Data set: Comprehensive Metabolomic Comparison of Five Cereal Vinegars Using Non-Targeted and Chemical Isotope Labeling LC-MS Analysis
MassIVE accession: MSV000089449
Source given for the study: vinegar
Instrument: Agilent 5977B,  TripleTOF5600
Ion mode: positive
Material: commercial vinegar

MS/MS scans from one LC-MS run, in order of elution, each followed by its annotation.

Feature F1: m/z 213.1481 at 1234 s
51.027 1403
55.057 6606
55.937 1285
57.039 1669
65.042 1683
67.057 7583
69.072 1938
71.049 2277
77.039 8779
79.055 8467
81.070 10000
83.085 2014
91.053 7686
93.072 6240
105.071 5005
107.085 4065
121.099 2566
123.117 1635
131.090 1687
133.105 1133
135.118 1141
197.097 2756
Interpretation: Ion formula C12H21O3+; adduct and structure open.
Assigned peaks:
123.117 = C9H15+ loss of C3H6O3
107.085 = C8H11+
105.071 = C8H9+
91.053 = C7H7+
83.085 = C6H11+
81.070 = C6H9+
79.055 = C6H7+
77.039 = C6H5+
71.049 = C4H7O+

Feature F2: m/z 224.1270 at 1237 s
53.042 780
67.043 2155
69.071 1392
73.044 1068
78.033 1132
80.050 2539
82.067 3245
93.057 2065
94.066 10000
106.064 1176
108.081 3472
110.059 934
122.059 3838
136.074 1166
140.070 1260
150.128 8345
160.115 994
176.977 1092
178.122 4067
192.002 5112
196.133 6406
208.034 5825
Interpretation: Ion formula C12H18NO3+; adduct and structure open. Likely class: Carboxylic acids and derivatives.
Assigned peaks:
196.133 = C11H18NO2+ loss of CO
178.122 = C11H16NO+ loss of CH2O2
150.128 = C10H16N+ loss of C2H2O3
140.070 = C7H10NO2+ loss of C5H8O
122.059 = C7H8NO+
108.081 = C7H10N+
94.066 = C6H8N+
93.057 = C6H7N+•
80.050 = C5H6N+
78.033 = C5H4N+

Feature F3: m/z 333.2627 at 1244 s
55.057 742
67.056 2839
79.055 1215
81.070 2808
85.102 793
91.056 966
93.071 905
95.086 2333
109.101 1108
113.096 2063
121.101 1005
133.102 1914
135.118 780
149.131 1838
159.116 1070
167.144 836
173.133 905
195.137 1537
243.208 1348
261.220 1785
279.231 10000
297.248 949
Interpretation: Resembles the [M+H]+ spectrum of FA 18:1;O2 (m/z 315.2530); the precursor differs by +H2O. Ion formula C18H37O5+. The link is tentative.
Assigned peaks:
279.231 = C18H31O2+ loss of 3 H2O
261.220 = C18H29O+ loss of H8O4
173.133 = C13H17+
167.144 = C11H19O+
135.118 = C10H15+
133.102 = C10H13+
121.101 = C9H13+
113.096 = C7H13O+
109.101 = C8H13+
95.086 = C7H11+
93.071 = C7H9+
85.102 = C6H13+
81.070 = C6H9+
79.055 = C6H7+

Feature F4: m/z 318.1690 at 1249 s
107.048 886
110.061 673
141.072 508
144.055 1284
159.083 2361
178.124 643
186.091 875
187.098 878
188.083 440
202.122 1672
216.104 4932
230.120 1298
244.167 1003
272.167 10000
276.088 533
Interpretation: Ion formula C18H24NO4+; adduct and structure open.
Assigned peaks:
272.167 = C17H22NO2+ loss of CH2O2
216.104 = C13H14NO2+
202.122 = C13H16NO+
186.091 = C12H12NO+
110.061 = C6H8NO+

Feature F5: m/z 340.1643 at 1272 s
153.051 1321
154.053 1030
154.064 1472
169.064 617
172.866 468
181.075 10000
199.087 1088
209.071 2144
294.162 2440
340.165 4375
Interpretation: C19H22N3O3+; most likely C19H21N3O3 as [M+H]+. No structure assigned.
Assigned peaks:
340.165 = precursor
294.162 = C18H20N3O+ loss of CH2O2
209.071 = C13H9N2O+
199.087 = C12H11N2O+
181.075 = C12H9N2+
169.064 = C12H9O+
154.064 = C11H8N+
154.053 = C10H6N2+•

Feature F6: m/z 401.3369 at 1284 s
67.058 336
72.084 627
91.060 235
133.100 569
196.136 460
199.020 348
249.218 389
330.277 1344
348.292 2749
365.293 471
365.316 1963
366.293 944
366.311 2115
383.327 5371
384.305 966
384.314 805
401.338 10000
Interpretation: C22H45N2O4+; most likely C22H44N2O4 as [M+H]+. No structure assigned.
Assigned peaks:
401.338 = precursor
384.314 = C22H42NO4+ loss of NH3
383.327 = C22H43N2O3+ loss of H2O
365.316 = C22H41N2O2+ loss of 2 H2O
348.292 = C22H38NO2+ loss of 2 H2O + NH3
249.218 = C12H29N2O3+
133.100 = C10H13+

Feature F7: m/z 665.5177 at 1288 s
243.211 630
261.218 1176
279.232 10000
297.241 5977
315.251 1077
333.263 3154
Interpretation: Ion formula C36H73O10+; adduct and structure open.
Assigned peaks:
333.263 = C18H37O5+
297.241 = C18H33O3+
279.232 = C18H31O2+
243.211 = C18H27+

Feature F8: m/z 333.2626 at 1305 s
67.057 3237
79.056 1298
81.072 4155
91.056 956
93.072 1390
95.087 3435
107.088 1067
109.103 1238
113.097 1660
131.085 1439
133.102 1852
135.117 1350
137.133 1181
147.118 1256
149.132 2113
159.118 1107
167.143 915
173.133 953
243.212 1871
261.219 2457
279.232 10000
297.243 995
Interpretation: C18H37O5+; most likely C18H36O5 as [M+H]+. No structure assigned.
Possible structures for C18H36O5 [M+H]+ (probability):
CCCCCC(O)C(O)CC(O)CCCCCCCCC(=O)O (in silico) (0.05)
9,10,13-trihydroxystearic acid, CCCCCC(O)CCC(O)C(O)CCCCCCCC(=O)O (0.04)
9,12,13-trihydroxyoctadecanoic acid, CCCCCC(O)C(O)CCC(O)CCCCCCCC(=O)O (in silico) (0.03)
none of these (0.88)
Assigned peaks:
297.243 = C18H33O3+ loss of 2 H2O
279.232 = C18H31O2+ loss of 3 H2O
243.212 = C18H27+ loss of H10O5
173.133 = C13H17+
167.143 = C11H19O+
159.118 = C12H15+
149.132 = C11H17+
147.118 = C11H15+
137.133 = C10H17+
135.117 = C10H15+
133.102 = C10H13+
131.085 = C10H11+
113.097 = C7H13O+
95.087 = C7H11+

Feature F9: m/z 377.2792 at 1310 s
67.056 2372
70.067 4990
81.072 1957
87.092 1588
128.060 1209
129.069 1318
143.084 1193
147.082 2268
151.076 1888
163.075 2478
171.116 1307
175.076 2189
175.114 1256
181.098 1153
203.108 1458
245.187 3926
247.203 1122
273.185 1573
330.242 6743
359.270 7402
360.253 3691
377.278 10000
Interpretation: Ion formula C22H37N2O3+; adduct and structure open.
Assigned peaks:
377.278 = precursor
360.253 = C22H34NO3+ loss of NH3
359.270 = C22H35N2O2+ loss of H2O
330.242 = C21H32NO2+ loss of CH5NO
273.185 = C18H25O2+
247.203 = C12H27N2O3+
245.187 = C12H25N2O3+
203.108 = C13H15O2+
181.098 = C9H13N2O2+
175.076 = C11H11O2+
171.116 = C13H15+
163.075 = C10H11O2+
151.076 = C9H11O2+
147.082 = C10H11O+
129.069 = C10H9+
87.092 = C4H11N2+

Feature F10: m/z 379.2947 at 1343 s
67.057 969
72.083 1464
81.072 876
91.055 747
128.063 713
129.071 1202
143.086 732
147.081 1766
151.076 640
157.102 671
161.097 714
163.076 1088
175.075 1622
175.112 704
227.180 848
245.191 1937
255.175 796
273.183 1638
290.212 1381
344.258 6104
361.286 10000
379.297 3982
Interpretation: C22H39N2O3+; most likely C22H38N2O3 as [M+H]+. No structure assigned.
Assigned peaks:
379.297 = precursor
361.286 = C22H37N2O2+ loss of H2O
344.258 = C22H34NO2+ loss of H2O + NH3
290.212 = C18H28NO2+ loss of C4H11NO
245.191 = C17H25O+
175.112 = C12H15O+
175.075 = C11H11O2+
163.076 = C10H11O2+
161.097 = C11H13O+
157.102 = C12H13+
151.076 = C9H11O2+
147.081 = C10H11O+
143.086 = C11H11+
129.071 = C10H9+
91.055 = C7H7+

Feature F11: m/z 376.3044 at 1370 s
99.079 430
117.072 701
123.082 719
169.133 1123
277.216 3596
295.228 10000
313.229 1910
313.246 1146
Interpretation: C20H42NO5+; most likely C20H38O5 as [M+NH4]+. No structure assigned. Likely class: Fatty Acyls.
Possible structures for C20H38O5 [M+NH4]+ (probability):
9,13-dihydroxy-12-ethoxy-10-octadecenoic acid, CCCCCC(O)C(C=CC(O)CCCCCCCC(=O)O)OCC (0.07)
9,13-Dihydroxy-10-ethoxy-11-octadecenoic acid, CCCCCC(O)C=CC(OCC)C(O)CCCCCCCC(=O)O (0.05)
9-ethoxy-12,13-dihydroxyoctadec-10-enoic acid, CCCCCC(O)C(O)C=CC(CCCCCCCC(=O)O)OCC (0.04)
none of these (0.84)
Assigned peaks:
295.228 = C18H31O3+ loss of C2H11NO2
277.216 = C18H29O2+ loss of C2H13NO3

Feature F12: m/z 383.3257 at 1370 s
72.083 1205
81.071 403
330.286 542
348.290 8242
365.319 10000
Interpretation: C22H43N2O3+; most likely C22H42N2O3 as [M+H]+. No structure assigned.
Assigned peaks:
365.319 = C22H41N2O2+ loss of H2O
348.290 = C22H38NO2+ loss of H2O + NH3

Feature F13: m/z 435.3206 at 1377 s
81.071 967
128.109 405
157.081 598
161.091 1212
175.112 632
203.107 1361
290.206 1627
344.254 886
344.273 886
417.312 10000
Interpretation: Tentative composition C25H43N2O4+.
Assigned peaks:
417.312 = C25H41N2O3+ loss of H2O
203.107 = C13H15O2+
175.112 = C12H15O+
161.091 = C6H13N2O3+
81.071 = C6H9+

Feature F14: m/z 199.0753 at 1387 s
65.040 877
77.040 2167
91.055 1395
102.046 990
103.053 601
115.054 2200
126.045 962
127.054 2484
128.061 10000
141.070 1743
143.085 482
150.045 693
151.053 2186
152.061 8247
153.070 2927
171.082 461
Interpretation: C13H11O2+; most likely C13H10O2 as [M+H]+. No structure assigned.
Assigned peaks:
153.070 = C12H9+ loss of CH2O2
143.085 = C11H11+ loss of C2O2
141.070 = C11H9+ loss of C2H2O2
128.061 = C10H8+•
127.054 = C10H7+ loss of C3H4O2
115.054 = C9H7+ loss of C4H4O2
103.053 = C8H7+ loss of C5H4O2
91.055 = C7H7+

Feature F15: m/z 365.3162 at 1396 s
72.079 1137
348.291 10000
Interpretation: Ion formula C22H41N2O2+; adduct and structure open. Another ion of the same compound would help confirm this.
Assigned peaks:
348.291 = C22H38NO2+ loss of NH3

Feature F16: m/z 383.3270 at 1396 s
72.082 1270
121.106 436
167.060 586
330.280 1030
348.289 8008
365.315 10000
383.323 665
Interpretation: C22H43N2O3+; most likely C22H42N2O3 as [M+H]+. No structure assigned.
Assigned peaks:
383.323 = precursor
365.315 = C22H41N2O2+ loss of H2O
348.289 = C22H38NO2+ loss of H2O + NH3
330.280 = C22H36NO+ loss of 2 H2O + NH3
72.082 = C4H10N+

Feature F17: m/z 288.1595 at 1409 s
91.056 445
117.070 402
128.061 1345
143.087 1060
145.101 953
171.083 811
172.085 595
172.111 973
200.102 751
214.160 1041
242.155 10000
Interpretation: C17H22NO3+; most likely C17H21NO3 as [M+H]+. No structure assigned.
Assigned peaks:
242.155 = C16H20NO+ loss of CH2O2
214.160 = C15H20N+ loss of C2H2O3
145.101 = C11H13+
143.087 = C11H11+
128.061 = C10H8+•
117.070 = C9H9+

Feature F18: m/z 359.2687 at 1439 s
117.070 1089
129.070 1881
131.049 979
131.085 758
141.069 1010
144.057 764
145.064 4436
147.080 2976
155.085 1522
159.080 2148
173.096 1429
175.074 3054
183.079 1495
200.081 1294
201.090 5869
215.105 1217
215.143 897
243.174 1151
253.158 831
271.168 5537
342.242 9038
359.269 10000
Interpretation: Tentative composition C22H35N2O2+.
Assigned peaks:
359.269 = precursor
342.242 = C22H32NO2+ loss of NH3
271.168 = C18H23O2+ loss of C4H12N2
243.174 = C17H23O+
215.143 = C15H19O+
215.105 = C14H15O2+
201.090 = C13H13O2+
173.096 = C12H13O+
159.080 = C11H11O+
155.085 = C12H11+
147.080 = C10H11O+
145.064 = C10H9O+
141.069 = C11H9+
131.085 = C10H11+
131.049 = C9H7O+
129.070 = C10H9+
117.070 = C9H9+

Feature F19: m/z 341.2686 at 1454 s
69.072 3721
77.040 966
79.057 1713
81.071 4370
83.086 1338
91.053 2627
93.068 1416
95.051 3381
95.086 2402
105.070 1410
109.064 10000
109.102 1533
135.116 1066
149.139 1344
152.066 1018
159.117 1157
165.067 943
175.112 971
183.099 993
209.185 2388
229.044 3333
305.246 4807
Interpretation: Ion formula C20H37O4+; adduct and structure open.
Assigned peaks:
305.246 = C20H33O2+ loss of 2 H2O
175.112 = C12H15O+
159.117 = C12H15+
109.102 = C8H13+
109.064 = C7H9O+
105.070 = C8H9+
95.086 = C7H11+
91.053 = C7H7+
83.086 = C6H11+
81.071 = C6H9+

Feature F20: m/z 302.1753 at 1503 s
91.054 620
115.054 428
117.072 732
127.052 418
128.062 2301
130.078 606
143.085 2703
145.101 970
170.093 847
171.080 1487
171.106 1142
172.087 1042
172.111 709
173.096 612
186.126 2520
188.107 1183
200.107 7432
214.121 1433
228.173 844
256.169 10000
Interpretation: C18H24NO3+; most likely C18H23NO3 as [M+H]+. No structure assigned. Likely class: Carboxylic acids and derivatives.
Assigned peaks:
256.169 = C17H22NO+ loss of CH2O2
200.107 = C13H14NO+
188.107 = C12H14NO+
173.096 = C12H13O+
171.080 = C12H11O+
145.101 = C11H13+
143.085 = C11H11+
128.062 = C10H8+•
115.054 = C9H7+
91.054 = C7H7+
